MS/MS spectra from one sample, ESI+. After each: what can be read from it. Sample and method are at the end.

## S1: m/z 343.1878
> 55.054:11 [C4H7+]
> 57.069:28 [C4H9+]
> 83.085:36 [C6H11+]
> 89.059:7 [C4H9O2+]
> 98.984:45 [H4O4P+]
> 101.095:40 [C6H13O+]
> 116.994:4
> 124.999:22 [C2H6O4P+]
> 142.122:3
> 143.010:100 [C2H8O5P+]
> 169.026:7 [C4H10O5P+]
> 187.036:13 [C4H12O6P+]
> 199.072:31 [C6H16O5P+]
> 240.231:3
> 243.098:63 [C8H20O6P+]
> 255.172:4
> 269.189:3
> 279.173:3
> 283.131:5
> 283.169:5
> 297.147:5
> 297.185:6
> 299.160:4 [C12H28O6P+ (C2H4O lost)]
> 325.105:3
> 325.142:7
> 325.178:11
> 325.211:13
> 343.188:40 [C14H32O7P+ (precursor)]
Ion C14H32O7P+, likely [M+H]+ of C14H31O7P; structure open. Class: Organic phosphoric acids and derivatives. RT 7.3 min.
Structure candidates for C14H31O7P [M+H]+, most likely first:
  bis(2-butoxyethyl) 2-hydroxyethyl phosphate, CCCCOCCOP(=O)(OCCO)OCCOCCCC, p=30%
  CCCCOCCOCCOP(=O)(O)OCCOCCCC (in silico), p=11%
  none of these, p=59%

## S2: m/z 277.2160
> 81.069:3 [C6H9+]
> 93.069:2 [C7H9+]
> 95.085:3 [C7H11+]
> 107.085:4 [C8H11+]
> 109.101:2 [C8H13+]
> 121.101:19 [C9H13+]
> 123.041:3
> 133.101:1 [C10H13+]
> 135.116:19 [C10H15+]
> 147.116:2 [C11H15+]
> 149.132:8 [C11H17+]
> 151.111:2 [C10H15O+]
> 159.116:2 [C12H15+]
> 161.132:1 [C12H17+]
> 163.111:2 [C11H15O+]
> 163.147:1 [C12H19+]
> 165.127:2 [C11H17O+]
> 177.127:2 [C12H17O+]
> 181.122:2 [C11H17O2+ (C7H12 lost)]
> 195.137:4 [C12H19O2+ (C6H10 lost)]
> 217.121:1
> 231.137:1
> 235.131:1
> 241.194:2 [C18H25+ (2 H2O lost)]
> 259.131:1
> 259.169:1
> 259.205:10 [C18H27O+ (H2O lost)]
> 277.215:100 [C18H29O2+ (precursor)]
The ion is C18H29O2+. Class: Fatty Acyls. RT 7.6 min.

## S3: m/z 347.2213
> 119.085:3 [C9H11+]
> 121.101:3 [C9H13+]
> 131.085:3 [C10H11+]
> 133.101:3 [C10H13+]
> 143.085:3 [C11H11+]
> 145.101:5 [C11H13+]
> 157.101:5 [C12H13+]
> 159.116:6 [C12H15+]
> 161.132:2 [C12H17+]
> 171.116:9 [C13H15+]
> 173.132:7 [C13H17+]
> 185.096:3 [C13H13O+]
> 185.132:4 [C14H17+]
> 195.116:3
> 199.111:2 [C14H15O+]
> 199.148:3 [C15H19+]
> 209.132:3
> 211.147:8 [C16H19+]
> 213.126:3 [C15H17O+]
> 213.163:39 [C16H21+]
> 227.145:4
> 227.179:28 [C17H23+]
> 237.163:13 [C18H21+]
> 255.173:39 [C18H23O+ (C3H8O3 lost)]
> 273.184:13 [C18H25O2+ (C3H6O2 lost)]
> 329.174:3
> 329.210:5 [C21H29O3+ (H2O lost)]
> 347.220:100 [C21H31O4+ (precursor)]
The ion is C21H31O4+. RT 8.5 min.

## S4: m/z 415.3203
> 71.049:1
> 83.085:1
> 95.049:1
> 95.085:1
> 101.096:2
> 107.085:1
> 113.059:2
> 117.054:2
> 121.100:2
> 123.080:3
> 124.999:2
> 133.100:1
> 135.116:1
> 143.010:2
> 145.100:2
> 147.116:4 [C11H15+]
> 159.116:2
> 161.132:3
> 173.132:2
> 199.072:4
> 255.210:51 [C19H27+]
> 273.220:100 [C19H29O+]
> 285.259:1
Ion C27H43O3+, likely [M+H]+ of C27H42O3; structure open. RT 8.4 min.
Structure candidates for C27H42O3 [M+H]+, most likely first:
  CC1COC23OC4CC5C6CCC7CC(O)CCC7(C)C6CCC5(C)C4C2(C)C3C1, p=8%
  CC1C=CC2(OC1)OC1CC3C4CCC5CC(O)CCC5(C)C4CCC3(C)C1C2C (in silico), p=7%
  none of these, p=85%

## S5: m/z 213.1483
> 69.069:3
> 81.069:2 [C6H9+]
> 83.085:6
> 93.069:3 [C7H9+]
> 95.085:3 [C7H11+]
> 97.064:3
> 97.101:2 [C7H13+]
> 101.023:2
> 107.085:3 [C8H11+]
> 109.101:2 [C8H13+]
> 111.080:3 [C7H11O+]
> 111.116:3 [C8H15+]
> 113.059:2 [C6H9O2+]
> 121.101:12 [C9H13+ (C3H8O3 lost)]
> 123.080:2 [C8H11O+ (C4H10O2 lost)]
> 125.059:9
> 129.054:4
> 135.116:4 [C10H15+ (C2H6O3 lost)]
> 137.095:3 [C9H13O+ (C3H8O2 lost)]
> 139.075:9 [C8H11O2+ (C4H10O lost)]
> 139.111:12 [C9H15O+ (C3H6O2 lost)]
> 149.132:10 [C11H17+ (CH2O2 + H2O lost)]
> 153.090:3 [C9H13O2+ (C3H8O lost)]
> 153.127:2 [C10H17O+ (C2H4O2 lost)]
> 167.142:9 [C11H19O+ (CH2O2 lost)]
> 177.127:8 [C12H17O+ (2 H2O lost)]
> 195.137:100 [C12H19O2+ (H2O lost)]
> 213.148:29 [C12H21O3+ (precursor)]
Level 3: related to the [M+H]+ ion of Loliolide, CC1(C)CC(O)CC2(C)OC(=O)C=C12, with +CH4 (+16.0313 Da). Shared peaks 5, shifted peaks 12. Ion C12H21O3+, neutral C12H20O3. The link is tentative. RT 7.5 min.

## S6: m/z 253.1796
> 85.028:4 [C4H5O2+]
> 95.085:4 [C7H11+]
> 107.085:4 [C8H11+]
> 109.064:6 [C7H9O+]
> 109.101:20 [C8H13+]
> 111.080:3 [C7H11O+]
> 119.085:4 [C9H11+]
> 121.101:13 [C9H13+]
> 123.116:4 [C9H15+]
> 129.090:3
> 135.116:6 [C10H15+]
> 137.095:11 [C9H13O+]
> 139.111:4 [C9H15O+]
> 149.132:80 [C11H17+]
> 151.147:4 [C11H19+]
> 153.127:5 [C10H17O+]
> 159.116:15 [C12H15+ (C3H10O3 lost)]
> 167.142:20 [C11H19O+ (C4H6O2 lost)]
> 175.148:4 [C13H19+ (C2H6O3 lost)]
> 177.127:41 [C12H17O+ (C3H8O2 lost)]
> 193.158:4 [C13H21O+ (C2H4O2 lost)]
> 195.137:20 [C12H19O2+ (C3H6O lost)]
> 217.158:7 [C15H21O+ (2 H2O lost)]
> 221.117:4
> 225.183:4 [C14H25O2+ (CO lost)]
> 235.131:3
> 235.168:11 [C15H23O2+ (H2O lost)]
> 253.178:100 [C15H25O3+ (precursor)]
Ion C15H25O3+, likely [M+H]+ of C15H24O3; structure open. RT 7.4 min.

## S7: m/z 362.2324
> 88.039:3
> 91.054:2
> 129.069:3
> 132.080:1
> 133.064:2
> 135.116:3
> 153.127:2
> 174.091:27 [C11H12NO+]
> 175.075:6 [C11H11O2+]
> 192.101:100 [C11H14NO2+]
> 210.112:92 [C11H16NO3+]
> 344.221:16 [C21H30NO3+ (H2O lost)]
> 362.233:19 [C21H32NO4+ (precursor)]
Ion C21H32NO4+, likely [M+H]+ of C21H31NO4; structure open. RT 8.1 min.

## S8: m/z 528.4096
> 57.034:6 [C3H5O+]
> 59.049:66 [C3H7O+]
> 68.977:2
> 80.927:2
> 89.957:2
> 99.080:4 [C6H11O+]
> 101.096:4
> 115.074:11 [C6H11O2+]
> 117.090:100 [C6H13O2+]
> 135.100:4 [C6H15O3+]
> 136.097:2
> 143.032:2
> 157.122:5 [C9H17O2+]
> 162.828:2
> 175.132:40 [C9H19O3+]
> 180.873:2
> 198.984:3
> 199.131:20 [C11H19O3+]
> 218.077:2
> 223.062:4
> 233.173:12 [C12H25O4+]
> 309.029:2
> 359.013:2
> 379.132:4
> 399.175:3
> 492.218:14
> 514.850:3
> 519.002:3
Ion C26H58NO9+, likely [M+NH4]+ of C26H54O9; structure open. Class: Organooxygen compounds. RT 7.2 min.
Structure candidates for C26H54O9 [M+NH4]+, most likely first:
  CCOC(C)COC(C)COC(C)COC(C)COC(C)COC(C)COC(C)COC(C)CO, p=35%
  CCOCC(C)OCC(C)OCC(C)OCC(C)OCC(C)OCC(C)OCC(C)OCC(C)O, p=19%
  none of these, p=46%

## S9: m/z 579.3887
> 85.028:4 [C4H5O2+]
> 97.028:2 [C5H5O2+]
> 104.106:2
> 107.085:2 [C8H11+]
> 115.074:2 [C6H11O2+]
> 121.100:3 [C9H13+]
> 125.095:2
> 127.038:3 [C6H7O3+]
> 131.084:2
> 145.048:3 [C6H9O4+]
> 145.100:4 [C11H13+]
> 147.116:8 [C11H15+]
> 159.116:3 [C12H15+]
> 163.111:1
> 173.131:2 [C13H17+]
> 245.148:1
> 255.210:100 [C19H27+]
> 257.217:3
> 259.055:2
> 273.220:15 [C19H29O+]
> 279.172:1
> 285.255:4
> 291.168:1
> 329.141:1
> 339.348:2
> 352.694:1
> 435.271:6 [C25H39O6+]
> 549.272:2
Level 3: C33H54O8 | [M+H]+ | Timosaponin a1 or isomer | CC1CCC2(OC1)OC1CC3C4CCC5CC(OC6OC(CO)C(O)C(O)C6O)CCC5(C)C4CCC3(C)C1C2C. Class: Lipids and lipid-like molecules / Steroids and steroid derivatives. RT 8.5 min.

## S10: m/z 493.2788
> 67.054:7 [C5H7+]
> 79.054:10 [C6H7+]
> 81.069:12 [C6H9+]
> 85.028:17 [C4H5O2+]
> 91.038:20 [C3H7O3+]
> 91.054:12 [C7H7+]
> 93.069:19 [C7H9+]
> 95.085:15 [C7H11+]
> 97.028:15 [C5H5O2+]
> 105.069:13 [C8H9+]
> 107.085:13 [C8H11+]
> 109.101:8 [C8H13+]
> 117.069:10 [C9H9+]
> 119.085:20 [C9H11+]
> 121.101:13 [C9H13+]
> 127.039:11 [C6H7O3+]
> 129.054:8 [C6H9O3+]
> 131.085:16 [C10H11+]
> 133.101:20 [C10H13+]
> 135.116:10 [C10H15+]
> 145.101:15 [C11H13+]
> 147.116:12 [C11H15+]
> 159.116:14 [C12H15+]
> 161.132:8 [C12H17+]
> 173.131:8 [C13H17+]
> 331.225:19 [C21H31O3+]
> 475.271:7
> 493.275:100 [C27H41O8+ (precursor)]
The ion is C27H41O8+. RT 8.0 min.

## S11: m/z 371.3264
> 147.117:1
> 268.262:100 [C17H34NO+]
> 325.252:4
> 353.172:1
> 353.208:2
> 353.245:2
The ion is C21H43N2O3+. RT 8.5 min.

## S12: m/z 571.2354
> 123.079:1
> 133.100:1
> 195.062:16 [C8H12NaO4+]
> 209.078:15 [C9H14NaO4+]
> 213.073:17 [C8H14NaO5+]
> 227.088:4 [C9H16NaO5+]
> 281.099:39 [C12H18NaO6+]
> 295.114:74 [C13H20NaO6+]
> 296.119:1
> 299.109:43 [C12H20NaO7+]
> 313.125:32 [C13H22NaO7+]
> 367.135:17 [C16H24NaO8+]
> 381.151:82 [C17H26NaO8+]
> 382.152:2
> 385.145:17 [C16H26NaO9+]
> 399.161:34 [C17H28NaO9+]
> 400.162:1
> 467.187:46 [C21H32NaO10+]
> 468.192:1
> 471.183:6 [C22H31O11+]
> 485.198:31 [C21H34NaO11+ (C4H6O2 lost)]
> 486.199:1
> 571.232:100 [C25H40NaO13+ (precursor)]
Ion C25H40NaO13+, likely [M+Na]+ of C25H40O13; structure open. Class: Carboxylic acids and derivatives. RT 7.5 min.
Structure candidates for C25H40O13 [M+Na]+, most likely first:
  COC(=O)CC(C)OC(=O)CC(C)OC(=O)CC(C)OC(=O)CC(C)OC(=O)CC(C)OC(=O)CC(C)O (in silico), p=18%
  CCC(O)C(=O)OC(CC)C(=O)OC(CC)C(=O)OC(CC)C(=O)OC(CC)C(=O)OC(CC)C(=O)OC, p=4%
  none of these, p=78%

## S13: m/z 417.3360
> 69.069:2 [C5H9+]
> 109.101:1 [C8H13+]
> 115.075:2 [C6H11O2+]
> 121.101:1 [C9H13+]
> 125.096:2 [C8H13O+]
> 126.021:5
> 135.116:1 [C10H15+]
> 145.101:1 [C11H13+]
> 147.116:2 [C11H15+]
> 159.116:1 [C12H15+]
> 161.132:2 [C12H17+]
> 173.132:1 [C13H17+]
> 249.076:3
> 255.210:31 [C19H27+]
> 273.220:100 [C19H29O+]
> 285.256:3 [C21H33+]
> 417.333:11 [C27H45O3+ (precursor)]
[M+H]+, C27H44O3, CC1CCC2(OC1)OC1CC3C4CCC5CC(O)CCC5(C)C4CCC3(C)C1C2C, Tigogenin [level 2]. Belongs to Prenol lipids. RT 8.5 min.

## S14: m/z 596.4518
> 95.085:3
> 111.080:6 [C7H11O+]
> 130.042:6
> 148.052:4
> 156.102:45 [C8H14NO2+]
> 184.073:4
> 198.149:3
> 237.185:6 [C15H25O2+]
> 240.159:4 [C13H22NO3+]
> 266.210:10 [C16H28NO2+]
> 284.221:17 [C16H30NO3+]
> 285.026:4
> 287.023:4
> 294.206:15 [C17H28NO3+]
> 295.226:8 [C18H31O3+]
> 306.243:3
> 312.216:58 [C17H30NO4+]
> 324.253:5 [C19H34NO3+]
> 363.030:4
> 364.990:3
> 442.995:5
> 500.406:9 [C32H54NO3+ (C2H8O4 lost)]
> 518.419:13 [C32H56NO4+ (C2H6O3 lost)]
> 536.427:4
> 542.419:20 [C34H56NO4+ (3 H2O lost)]
> 560.428:76 [C34H58NO5+ (2 H2O lost)]
> 578.439:100 [C34H60NO6+ (H2O lost)]
> 596.449:98 [C34H62NO7+ (precursor)]
The ion is C34H62NO7+. RT 8.6 min.

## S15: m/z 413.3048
> 107.085:3 [C8H11+]
> 121.101:3 [C9H13+]
> 125.096:3 [C8H13O+]
> 133.101:3 [C10H13+]
> 137.096:2 [C9H13O+]
> 147.116:2 [C11H15+]
> 157.101:2 [C12H13+]
> 171.116:3 [C13H15+]
> 173.133:2 [C13H17+]
> 181.122:3
> 187.112:2
> 251.179:2 [C19H23+]
> 253.195:3 [C19H25+]
> 269.189:7 [C19H25O+]
> 271.204:3 [C19H27O+]
> 281.226:5 [C21H29+]
> 287.201:2
> 299.237:3 [C21H31O+]
> 349.180:2
> 353.174:3
> 367.190:2
> 367.226:3
> 369.203:3
> 377.281:5 [C27H37O+ (2 H2O lost)]
> 395.183:5
> 395.224:4
> 395.293:19 [C27H39O2+ (H2O lost)]
> 413.303:100 [C27H41O3+ (precursor)]
The ion is C27H41O3+. RT 7.4 min.

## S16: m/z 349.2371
> 109.100:5 [C8H13+]
> 119.085:7 [C9H11+]
> 121.101:8 [C9H13+]
> 131.085:7 [C10H11+]
> 133.101:8 [C10H13+]
> 135.116:8 [C10H15+]
> 145.100:8 [C11H13+]
> 147.116:8 [C11H15+]
> 159.116:11 [C12H15+]
> 161.132:9 [C12H17+]
> 163.147:5 [C12H19+]
> 171.116:6 [C13H15+]
> 173.132:19 [C13H17+]
> 175.148:8 [C13H19+]
> 183.116:7 [C14H15+]
> 187.111:5 [C13H15O+]
> 187.147:6 [C14H19+]
> 197.131:6
> 201.127:5 [C14H17O+]
> 213.163:15 [C16H21+]
> 215.179:80 [C16H23+]
> 229.161:8
> 229.194:57 [C17H25+]
> 239.178:45 [C18H23+]
> 257.189:100 [C18H25O+ (C3H8O3 lost)]
> 275.199:13 [C18H27O2+ (C3H6O2 lost)]
> 331.226:7 [C21H31O3+ (H2O lost)]
> 349.236:79 [C21H33O4+ (precursor)]
The ion is C21H33O4+. RT 8.7 min.

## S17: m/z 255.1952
> 95.083:9
> 107.083:12
> 109.099:19
> 113.058:8
> 121.101:10 [C9H13+]
> 127.109:4
> 133.099:4
> 135.116:9 [C10H15+]
> 151.111:9 [C10H15O+]
> 151.148:5 [C11H19+]
> 161.132:12 [C12H17+ (C3H10O3 lost)]
> 163.147:7 [C12H19+ (C3H8O3 lost)]
> 175.147:8 [C13H19+ (C2H8O3 lost)]
> 177.126:10 [C12H17O+ (C3H10O2 lost)]
> 177.163:21 [C13H21+ (C2H6O3 lost)]
> 179.142:17 [C12H19O+ (C3H8O2 lost)]
> 191.179:59 [C14H23+ (CH2O2 + H2O lost)]
> 195.115:5
> 199.110:5
> 201.163:10 [C15H21+ (3 H2O lost)]
> 209.132:7
> 211.147:5
> 213.126:8
> 219.173:45 [C15H23O+ (2 H2O lost)]
> 227.142:11
> 227.178:4
> 237.129:6
> 237.184:100 [C15H25O2+ (H2O lost)]
Ion C15H27O3+, likely [M+H]+ of C15H26O3; structure open. RT 8.1 min.

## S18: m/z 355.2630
> 107.045:4
> 109.097:3
> 133.097:3
> 145.097:10
> 147.077:3
> 149.129:6
> 161.092:5
> 173.129:3
> 185.026:11
> 199.039:4
> 199.144:3
> 213.162:4 [C16H21+]
> 215.176:3
> 227.140:3
> 227.176:3
> 241.119:3
> 245.152:5 [C16H21O2+]
> 259.167:4 [C17H23O2+ (C7H12 lost)]
> 281.151:3
> 295.167:4
> 309.184:6
> 309.222:4
> 309.256:72 [C23H33+ (CH2O2 lost)]
> 311.197:3
> 337.186:10
> 337.217:9
> 337.247:11
> 355.263:100 [C24H35O2+ (precursor)]
The ion is C24H35O2+. RT 8.4 min.

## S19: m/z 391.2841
> 95.085:12 [C7H11+]
> 109.101:9 [C8H13+]
> 133.100:9 [C10H13+]
> 145.100:21 [C11H13+]
> 147.116:10 [C11H15+]
> 149.023:45 [C8H5O3+]
> 149.131:12 [C11H17+]
> 159.115:8 [C12H15+]
> 173.131:8 [C13H17+]
> 189.126:9 [C13H17O+]
> 199.147:8 [C15H19+]
> 201.163:10 [C15H21+]
> 209.018:15
> 215.178:10 [C16H23+]
> 245.151:7
> 303.228:7
> 309.256:100 [C23H33+ (CH6O4 lost)]
> 327.194:7
> 329.244:7
> 331.189:11
> 337.251:27 [C24H33O+ (3 H2O lost)]
> 355.188:15
> 355.261:70 [C24H35O2+ (2 H2O lost)]
> 359.181:11
> 373.198:7
> 373.235:7
> 373.276:14
> 383.997:13
Ion C24H39O4+, likely [M+H]+ of C24H38O4; structure open. Class: Steroids and steroid derivatives. RT 8.4 min.
Structure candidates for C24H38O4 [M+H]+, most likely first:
  12-Ketolithocholic acid, CC(CCC(=O)O)C1CCC2C3CCC4CC(O)CCC4(C)C3CC(=O)C12C, p=14%
  7beta-Hydroxy-12-oxo-5beta-cholan-24-oic Acid, CC(CCC(=O)O)C1CCC2C3C(O)CC4CCCCC4(C)C3CC(=O)C12C, p=5%
  CC(CC(O)C(=O)O)C1CCC2C3CCC4CCCCC4(C)C3CC(=O)C12C, p=3%
  none of these, p=78%

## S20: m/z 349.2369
> 95.085:4 [C7H11+]
> 119.085:5 [C9H11+]
> 121.101:7 [C9H13+]
> 131.085:6 [C10H11+]
> 133.101:6 [C10H13+]
> 135.116:6 [C10H15+]
> 145.101:8 [C11H13+]
> 147.116:7 [C11H15+]
> 159.116:11 [C12H15+]
> 161.132:11 [C12H17+]
> 169.101:5 [C13H13+]
> 171.116:5 [C13H15+]
> 173.132:18 [C13H17+]
> 175.148:7 [C13H19+]
> 183.116:7 [C14H15+]
> 187.111:5 [C13H15O+]
> 187.147:5 [C14H19+]
> 197.132:6
> 201.127:6 [C14H17O+]
> 213.163:14 [C16H21+]
> 215.179:76 [C16H23+]
> 229.162:6
> 229.194:52 [C17H25+]
> 239.179:42 [C18H23+]
> 257.189:100 [C18H25O+ (C3H8O3 lost)]
> 258.192:5
> 275.200:11 [C18H27O2+ (C3H6O2 lost)]
> 349.235:68 [C21H33O4+ (precursor)]
The ion is C21H33O4+. RT 8.2 min.

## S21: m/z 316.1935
> 57.069:3
> 85.064:2
> 102.091:3
> 127.057:2
> 135.116:2
> 157.104:4
> 169.104:51 [C10H17S+]
> 170.107:2
> 181.121:2
> 186.130:25 [C10H20NS+]
> 187.115:2
> 187.132:1
> 197.099:1
> 215.109:100 [C11H19O2S+]
> 216.112:5
> 232.135:38 [C11H22NO2S+ (C5H8O lost)]
> 233.139:2
> 270.187:7 [C15H28NOS+ (CH2O2 lost)]
> 316.195:2 [C16H30NO3S+ (precursor)]
Ion C16H30NO3S+, likely [M+H]+ of C16H29NO3S; structure open. RT 8.8 min.

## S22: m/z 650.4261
> 70.028:12 [C3H4NO+]
> 107.085:2 [C8H11+]
> 111.080:3 [C7H11O+]
> 119.085:2 [C9H11+]
> 121.101:5 [C9H13+]
> 125.095:2 [C8H13O+]
> 133.100:3 [C10H13+]
> 135.116:2 [C10H15+]
> 137.096:3 [C9H13O+]
> 155.106:7 [C9H15O2+]
> 161.096:2 [C11H13O+]
> 167.106:2 [C10H15O2+]
> 175.147:6 [C13H19+]
> 185.116:2 [C10H17O3+]
> 193.122:2 [C12H17O2+]
> 193.159:2
> 197.117:2 [C11H17O3+]
> 211.132:5 [C12H19O3+]
> 211.169:3 [C13H23O2+]
> 239.126:2 [C13H19O4+]
> 257.137:5 [C13H21O5+]
> 280.189:5 [C16H26NO3+]
> 298.201:4 [C16H28NO4+]
> 299.201:3
> 317.211:2 [C20H29O3+]
> 632.413:11 [C36H58NO8+ (H2O lost)]
> 633.416:5
> 650.424:100 [C36H60NO9+ (precursor)]
Ion formula probably C36H60NO9+. RT 7.4 min.

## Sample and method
Source given for the study: environmental samples
MS platform: LTQ Orbitrap Elite
Latitude and longitude as deposited: 32.54 N, 117.13 W
Material: seawater or river water
Site: Border Field
Method: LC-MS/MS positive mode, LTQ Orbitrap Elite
Extract: PPL solid-phase extraction
Setting: surf zone
Dataset: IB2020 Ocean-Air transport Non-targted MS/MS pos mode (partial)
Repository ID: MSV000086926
